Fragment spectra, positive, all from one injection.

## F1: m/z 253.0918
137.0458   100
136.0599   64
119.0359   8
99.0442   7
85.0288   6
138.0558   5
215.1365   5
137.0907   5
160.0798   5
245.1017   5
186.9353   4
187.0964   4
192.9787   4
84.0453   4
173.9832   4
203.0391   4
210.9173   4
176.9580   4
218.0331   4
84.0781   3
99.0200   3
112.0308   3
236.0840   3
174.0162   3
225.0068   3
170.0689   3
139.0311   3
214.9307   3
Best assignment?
Likely formula C10H12N4O4 ([M+H]+, ion C10H13N4O4+). Confidence 0.94. Retention 1.4 min.
Structure candidates for C10H12N4O4 [M+H]+, most likely first: Deoxyinosine, O=c1[nH]cnc2c1ncn2C1CC(O)C(CO)O1 0.16 | not listed 0.84
Peak formulas, by exact mass: 137.0458 C5H5N4O+ | 136.0599 C4H10NO4+ | 99.0442 C5H7O2+ | 85.0288 C4H5O2+ | 84.0453 C4H6NO+

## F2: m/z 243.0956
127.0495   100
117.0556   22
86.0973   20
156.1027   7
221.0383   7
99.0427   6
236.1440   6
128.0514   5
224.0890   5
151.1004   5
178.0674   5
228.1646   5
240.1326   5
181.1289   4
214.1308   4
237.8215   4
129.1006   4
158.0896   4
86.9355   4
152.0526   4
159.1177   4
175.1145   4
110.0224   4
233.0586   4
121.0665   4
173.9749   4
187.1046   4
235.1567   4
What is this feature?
Likely formula C10H14N2O5 ([M+H]+, ion C10H15N2O5+). Confidence 0.92. Retention 1.6 min.
Structure candidates for C10H14N2O5 [M+H]+, most likely first: Thymidine, Cc1cn(C2CC(O)C(CO)O2)c(=O)[nH]c1=O 0.12 | not listed 0.88
Peak formulas, by exact mass: 129.1006 C6H13N2O+ | 127.0495 C5H7N2O2+ | 99.0427 C5H7O2+ | 86.0973 C5H12N+

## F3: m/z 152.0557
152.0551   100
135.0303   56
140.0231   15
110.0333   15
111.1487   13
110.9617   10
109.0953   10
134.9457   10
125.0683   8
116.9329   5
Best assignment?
Composition C5H6N5O+; not identified further. Confidence 0.97. Retention 0.9 min.
Peak formulas, by exact mass: 152.0551 precursor | 135.0303 C5H3N4O+ | 110.0333 C4H4N3O+

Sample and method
Species: Mus musculus
Instrument: maXis
Preparation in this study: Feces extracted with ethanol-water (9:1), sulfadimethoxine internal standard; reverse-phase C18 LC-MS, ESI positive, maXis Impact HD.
This injection: material: feces; health: FVB, NASH driven HCC, no IgA; method: reverse phase C18, ESI positive, maXis Impact HD; treatment: high-fat diet; genotype: Iga knockout; antibiotics: none; extract: ethanol-water (9:1); strain: FVB; time: 5 months
Study: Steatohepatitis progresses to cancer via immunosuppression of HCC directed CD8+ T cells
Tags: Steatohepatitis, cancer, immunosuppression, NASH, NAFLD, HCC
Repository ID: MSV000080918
